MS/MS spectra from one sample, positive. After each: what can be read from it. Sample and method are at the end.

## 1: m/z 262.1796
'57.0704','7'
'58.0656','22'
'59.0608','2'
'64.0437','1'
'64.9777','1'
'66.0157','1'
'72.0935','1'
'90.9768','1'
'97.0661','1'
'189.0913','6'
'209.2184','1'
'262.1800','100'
Ion formula C16H24NO2+; adduct and structure open. Estimated probability 1.00. It comes off at 7.3 min.
Annotated peaks: 262.1800 = C16H24NO2+ precursor; 189.0913 = C12H13O2+ (loss of C4H11N); 58.0656 = C3H8N+; 57.0704 = C4H9+

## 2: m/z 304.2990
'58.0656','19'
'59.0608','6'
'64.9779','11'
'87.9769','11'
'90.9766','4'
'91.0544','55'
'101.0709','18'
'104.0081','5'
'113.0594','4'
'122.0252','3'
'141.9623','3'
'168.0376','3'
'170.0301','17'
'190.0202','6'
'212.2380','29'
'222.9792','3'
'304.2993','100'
Benzododecinium, CCCCCCCCCCCC[N+](C)(C)Cc1ccccc1 or a close isomer (C21H38N, [M]+). Class: Benzene and substituted derivatives. Estimated probability 0.95. It comes off at 7.3 min.
Ranked candidates for C21H38N [M]+: Benzododecinium, CCCCCCCCCCCC[N+](C)(C)Cc1ccccc1 95%; other 5%
Annotated peaks: 304.2993 = C21H38N+ precursor; 212.2380 = C14H30N+ (loss of C7H8); 91.0544 = C7H7+; 58.0656 = C3H8N+

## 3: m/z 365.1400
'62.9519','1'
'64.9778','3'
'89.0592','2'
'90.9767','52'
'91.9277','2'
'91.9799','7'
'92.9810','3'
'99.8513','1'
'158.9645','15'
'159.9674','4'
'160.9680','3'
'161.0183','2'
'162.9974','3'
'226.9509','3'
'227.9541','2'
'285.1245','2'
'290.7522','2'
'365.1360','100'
No annotation. It comes off at 7.3 min.

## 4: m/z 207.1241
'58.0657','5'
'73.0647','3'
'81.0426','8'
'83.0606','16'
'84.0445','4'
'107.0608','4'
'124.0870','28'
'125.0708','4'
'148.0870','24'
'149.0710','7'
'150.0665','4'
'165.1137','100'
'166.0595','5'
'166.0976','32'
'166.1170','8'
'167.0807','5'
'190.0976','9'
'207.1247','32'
Ion formula C10H15N4O+; adduct and structure open. Estimated probability 1.00. It comes off at 7.3 min.
Annotated peaks: 207.1247 = C10H15N4O+ precursor; 190.0976 = C10H12N3O+ (loss of NH3); 166.0976 = C8H12N3O+ (loss of C2H3N); 165.1137 = C8H13N4+ (loss of C2H2O); 150.0665 = C7H8N3O+ (loss of C3H7N); 149.0710 = C8H9N2O+ (loss of C2H6N2); 148.0870 = C8H10N3+ (loss of C2H5NO); 124.0870 = C6H10N3+ (loss of C4H5NO); 83.0606 = C4H7N2+ (loss of C6H8N2O); 58.0657 = C3H8N+ (loss of C7H7N3O)

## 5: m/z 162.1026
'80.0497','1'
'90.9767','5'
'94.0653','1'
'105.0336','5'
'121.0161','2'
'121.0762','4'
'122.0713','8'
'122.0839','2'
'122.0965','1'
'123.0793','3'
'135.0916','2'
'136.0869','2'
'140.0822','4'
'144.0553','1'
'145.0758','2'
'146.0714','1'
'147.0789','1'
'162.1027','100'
Ion formula C9H12N3+; adduct and structure open. Estimated probability 0.96. It comes off at 7.4 min.
Annotated peaks: 162.1027 = C9H12N3+ precursor; 147.0789 = C8H9N3+•; 146.0714 = C8H8N3+ (loss of CH4); 145.0758 = C9H9N2+ (loss of NH3); 136.0869 = C7H10N3+ (loss of C2H2); 135.0916 = C8H11N2+ (loss of HCN); 123.0793 = C6H9N3+•; 122.0965 = C8H12N+ (loss of CN2); 122.0839 = C7H10N2+•; 122.0713 = C6H8N3+ (loss of C3H4); 121.0762 = C7H9N2+ (loss of C2H3N); 94.0653 = C6H8N+ (loss of C3H4N2); 80.0497 = C5H6N+ (loss of C4H6N2)

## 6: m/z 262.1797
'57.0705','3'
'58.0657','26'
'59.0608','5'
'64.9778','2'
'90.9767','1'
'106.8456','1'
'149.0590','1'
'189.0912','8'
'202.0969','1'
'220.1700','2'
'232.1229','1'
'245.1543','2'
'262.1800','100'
Ion formula C16H24NO2+; adduct and structure open. Estimated probability 1.00. It comes off at 7.5 min.
Annotated peaks: 262.1800 = C16H24NO2+ precursor; 245.1543 = C16H21O2+ (loss of NH3); 220.1700 = C14H22NO+ (loss of C2H2O); 189.0912 = C12H13O2+ (loss of C4H11N); 149.0590 = C9H9O2+ (loss of C7H15N); 58.0657 = C3H8N+; 57.0705 = C4H9+

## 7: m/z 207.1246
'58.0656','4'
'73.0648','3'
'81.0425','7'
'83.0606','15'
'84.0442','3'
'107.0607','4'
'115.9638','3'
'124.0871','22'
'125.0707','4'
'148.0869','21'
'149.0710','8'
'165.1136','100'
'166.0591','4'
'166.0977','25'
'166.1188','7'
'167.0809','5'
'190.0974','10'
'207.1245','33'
C10H15N4O+; most likely C10H14N4O as [M+H]+. No structure assigned. Estimated probability 0.78. It comes off at 7.5 min.
Annotated peaks: 207.1245 = C10H15N4O+ precursor; 190.0974 = C10H12N3O+ (loss of NH3); 166.0977 = C8H12N3O+ (loss of C2H3N); 165.1136 = C8H13N4+ (loss of C2H2O); 149.0710 = C8H9N2O+ (loss of C2H6N2); 148.0869 = C8H10N3+ (loss of C2H5NO); 125.0707 = C6H9N2O+ (loss of C4H6N2); 124.0871 = C6H10N3+ (loss of C4H5NO); 107.0607 = C6H7N2+ (loss of C4H8N2O); 83.0606 = C4H7N2+ (loss of C6H8N2O); 58.0656 = C3H8N+ (loss of C7H7N3O)

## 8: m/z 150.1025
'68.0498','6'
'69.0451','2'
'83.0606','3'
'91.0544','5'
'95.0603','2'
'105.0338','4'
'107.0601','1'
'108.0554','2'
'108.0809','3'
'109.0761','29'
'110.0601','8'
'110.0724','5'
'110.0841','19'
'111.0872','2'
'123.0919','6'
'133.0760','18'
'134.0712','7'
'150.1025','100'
Ion formula C8H12N3+; adduct and structure open. Estimated probability 1.00. It comes off at 7.6 min.
Annotated peaks: 150.1025 = C8H12N3+ precursor; 134.0712 = C7H8N3+ (loss of CH4); 133.0760 = C8H9N2+ (loss of NH3); 123.0919 = C7H11N2+ (loss of HCN); 109.0761 = C6H9N2+ (loss of C2H3N); 108.0809 = C7H10N+ (loss of CH2N2); 108.0554 = C5H6N3+ (loss of C3H6); 107.0601 = C6H7N2+ (loss of C2H5N); 95.0603 = C5H7N2+ (loss of C3H5N); 91.0544 = C7H7+ (loss of CH5N3); 83.0606 = C4H7N2+ (loss of C4H5N); 69.0451 = C3H5N2+ (loss of C5H7N); 68.0498 = C4H6N+ (loss of C4H6N2)

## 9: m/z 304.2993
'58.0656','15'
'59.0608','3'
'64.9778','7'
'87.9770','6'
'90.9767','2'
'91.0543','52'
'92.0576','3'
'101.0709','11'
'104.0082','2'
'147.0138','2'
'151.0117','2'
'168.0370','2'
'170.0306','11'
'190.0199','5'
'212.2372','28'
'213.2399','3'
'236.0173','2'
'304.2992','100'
Benzododecinium, CCCCCCCCCCCC[N+](C)(C)Cc1ccccc1 or a close isomer (C21H38N, [M]+). Class: Benzene and substituted derivatives. Estimated probability 0.95. It comes off at 7.6 min.
Ranked candidates for C21H38N [M]+: Benzododecinium, CCCCCCCCCCCC[N+](C)(C)Cc1ccccc1 95%; other 5%
Annotated peaks: 304.2992 = C21H38N+ precursor; 212.2372 = C14H30N+ (loss of C7H8); 91.0543 = C7H7+; 58.0656 = C3H8N+

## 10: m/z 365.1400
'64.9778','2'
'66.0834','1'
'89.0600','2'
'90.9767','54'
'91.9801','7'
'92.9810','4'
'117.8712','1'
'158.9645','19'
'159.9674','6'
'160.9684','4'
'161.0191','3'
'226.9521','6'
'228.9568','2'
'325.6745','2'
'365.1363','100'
Not annotated. It comes off at 7.6 min.

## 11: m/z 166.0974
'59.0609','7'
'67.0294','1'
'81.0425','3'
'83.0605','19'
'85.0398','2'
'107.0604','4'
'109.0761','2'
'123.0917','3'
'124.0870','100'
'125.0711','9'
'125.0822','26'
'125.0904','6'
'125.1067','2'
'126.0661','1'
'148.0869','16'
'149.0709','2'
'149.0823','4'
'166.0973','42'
Ion formula C8H12N3O+; adduct and structure open. Estimated probability 0.99. It comes off at 7.7 min.
Annotated peaks: 166.0973 = C8H12N3O+ precursor; 148.0869 = C8H10N3+ (loss of H2O); 125.0711 = C6H9N2O+ (loss of C2H3N); 124.0870 = C6H10N3+ (loss of C2H2O); 107.0604 = C6H7N2+ (loss of C2H5NO); 83.0605 = C4H7N2+ (loss of C4H5NO); 59.0609 = C2H7N2+ (loss of C6H5NO)

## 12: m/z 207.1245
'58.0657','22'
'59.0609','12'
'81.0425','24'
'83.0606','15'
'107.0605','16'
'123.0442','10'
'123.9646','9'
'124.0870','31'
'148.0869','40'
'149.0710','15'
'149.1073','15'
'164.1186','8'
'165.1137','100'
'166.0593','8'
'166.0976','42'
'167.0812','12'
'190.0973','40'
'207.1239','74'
Ion formula C10H15N4O+; adduct and structure open. Estimated probability 0.99. It comes off at 7.7 min.
Annotated peaks: 207.1239 = C10H15N4O+ precursor; 190.0973 = C10H12N3O+ (loss of NH3); 166.0976 = C8H12N3O+ (loss of C2H3N); 165.1137 = C8H13N4+ (loss of C2H2O); 164.1186 = C9H14N3+ (loss of HNCO); 149.1073 = C9H13N2+ (loss of CH2N2O); 149.0710 = C8H9N2O+ (loss of C2H6N2); 148.0869 = C8H10N3+ (loss of C2H5NO); 124.0870 = C6H10N3+ (loss of C4H5NO); 107.0605 = C6H7N2+ (loss of C4H8N2O); 83.0606 = C4H7N2+ (loss of C6H8N2O); 59.0609 = C2H7N2+ (loss of C8H8N2O); 58.0657 = C3H8N+ (loss of C7H7N3O)

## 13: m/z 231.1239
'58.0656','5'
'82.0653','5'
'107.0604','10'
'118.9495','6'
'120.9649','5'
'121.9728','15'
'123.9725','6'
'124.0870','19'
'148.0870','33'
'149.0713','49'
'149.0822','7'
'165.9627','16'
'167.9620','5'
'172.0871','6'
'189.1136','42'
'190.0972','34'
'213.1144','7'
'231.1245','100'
Ion formula probably C12H15N4O+. Estimated probability 0.77. It comes off at 7.7 min.
Annotated peaks: 231.1245 = C12H15N4O+ precursor; 213.1144 = C12H13N4+ (loss of H2O); 190.0972 = C10H12N3O+ (loss of C2H3N); 189.1136 = C10H13N4+ (loss of C2H2O); 172.0871 = C10H10N3+ (loss of C2H5NO); 149.0822 = C7H9N4+ (loss of C5H6O); 149.0713 = C8H9N2O+ (loss of C4H6N2); 148.0870 = C8H10N3+ (loss of C4H5NO); 124.0870 = C6H10N3+ (loss of C6H5NO); 107.0604 = C6H7N2+ (loss of C6H8N2O); 82.0653 = C5H8N+ (loss of C7H7N3O); 58.0656 = C3H8N+ (loss of C9H7N3O)

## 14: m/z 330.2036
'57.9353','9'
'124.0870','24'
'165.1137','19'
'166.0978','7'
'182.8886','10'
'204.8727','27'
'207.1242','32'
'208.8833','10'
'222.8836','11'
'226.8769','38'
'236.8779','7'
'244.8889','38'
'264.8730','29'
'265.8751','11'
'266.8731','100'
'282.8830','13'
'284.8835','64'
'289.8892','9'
Unassigned. It comes off at 7.7 min.

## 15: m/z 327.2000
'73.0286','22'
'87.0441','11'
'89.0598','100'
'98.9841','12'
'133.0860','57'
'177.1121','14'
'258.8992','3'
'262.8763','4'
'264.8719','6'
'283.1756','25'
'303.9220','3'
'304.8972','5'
heptaethylene glycol, OCCOCCOCCOCCOCCOCCOCCO or a close isomer (C14H30O8, [M+H]+). Class: Organooxygen compounds. Estimated probability 0.96. It comes off at 8.2 min.
Ranked candidates for C14H30O8 [M+H]+: heptaethylene glycol, OCCOCCOCCOCCOCCOCCOCCO 50%; other 50%
Annotated peaks: 283.1756 = C12H27O7+ (loss of C2H4O); 177.1121 = C8H17O4+ (loss of C6H14O4); 133.0860 = C6H13O3+ (loss of C8H18O5); 89.0598 = C4H9O2+; 87.0441 = C4H7O2+; 73.0286 = C3H5O2+

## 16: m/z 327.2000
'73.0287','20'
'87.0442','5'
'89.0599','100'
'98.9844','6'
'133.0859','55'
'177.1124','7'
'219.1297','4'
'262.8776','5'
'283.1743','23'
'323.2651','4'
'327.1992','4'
heptaethylene glycol, OCCOCCOCCOCCOCCOCCOCCO or a close isomer (C14H30O8, [M+H]+). Class: Organooxygen compounds. Estimated probability 0.96. It comes off at 8.6 min.
Ranked candidates for C14H30O8 [M+H]+: heptaethylene glycol, OCCOCCOCCOCCOCCOCCOCCO 50%; other 50%
Annotated peaks: 327.1992 = C14H31O8+ precursor; 283.1743 = C12H27O7+ (loss of C2H4O); 177.1124 = C8H17O4+ (loss of C6H14O4); 133.0859 = C6H13O3+ (loss of C8H18O5); 89.0599 = C4H9O2+; 87.0442 = C4H7O2+; 73.0287 = C3H5O2+

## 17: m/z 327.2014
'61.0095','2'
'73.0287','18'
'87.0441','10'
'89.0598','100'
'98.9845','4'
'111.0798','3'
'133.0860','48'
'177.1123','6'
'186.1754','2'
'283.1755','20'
heptaethylene glycol, OCCOCCOCCOCCOCCOCCOCCO or a close isomer (C14H30O8, [M+H]+). Class: Organooxygen compounds. Estimated probability 0.96. It comes off at 8.7 min.
Ranked candidates for C14H30O8 [M+H]+: heptaethylene glycol, OCCOCCOCCOCCOCCOCCOCCO 50%; other 50%
Annotated peaks: 283.1755 = C12H27O7+ (loss of C2H4O); 177.1123 = C8H17O4+ (loss of C6H14O4); 133.0860 = C6H13O3+ (loss of C8H18O5); 89.0598 = C4H9O2+; 87.0441 = C4H7O2+; 73.0287 = C3H5O2+

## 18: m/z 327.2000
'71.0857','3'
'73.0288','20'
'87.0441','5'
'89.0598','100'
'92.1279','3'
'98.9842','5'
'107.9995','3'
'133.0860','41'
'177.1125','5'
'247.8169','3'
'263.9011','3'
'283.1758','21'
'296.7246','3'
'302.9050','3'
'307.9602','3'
heptaethylene glycol, OCCOCCOCCOCCOCCOCCOCCO or a close isomer (C14H30O8, [M+H]+). Class: Organooxygen compounds. Estimated probability 0.96. It comes off at 8.9 min.
Ranked candidates for C14H30O8 [M+H]+: heptaethylene glycol, OCCOCCOCCOCCOCCOCCOCCO 49%; other 51%
Annotated peaks: 283.1758 = C12H27O7+ (loss of C2H4O); 177.1125 = C8H17O4+ (loss of C6H14O4); 133.0860 = C6H13O3+ (loss of C8H18O5); 89.0598 = C4H9O2+; 87.0441 = C4H7O2+; 73.0288 = C3H5O2+

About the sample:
Organism or sample type: Homo sapiens
Instrument: Q Exactive
Study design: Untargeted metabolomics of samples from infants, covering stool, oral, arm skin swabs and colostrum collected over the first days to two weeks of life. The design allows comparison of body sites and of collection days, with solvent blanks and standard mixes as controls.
Material: oral cavity swab
Method: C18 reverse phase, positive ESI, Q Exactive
Time: day 0
Extract: ethanol-water (9:1)
Keywords: SEED, untargeted metabolomics, fecal
Repository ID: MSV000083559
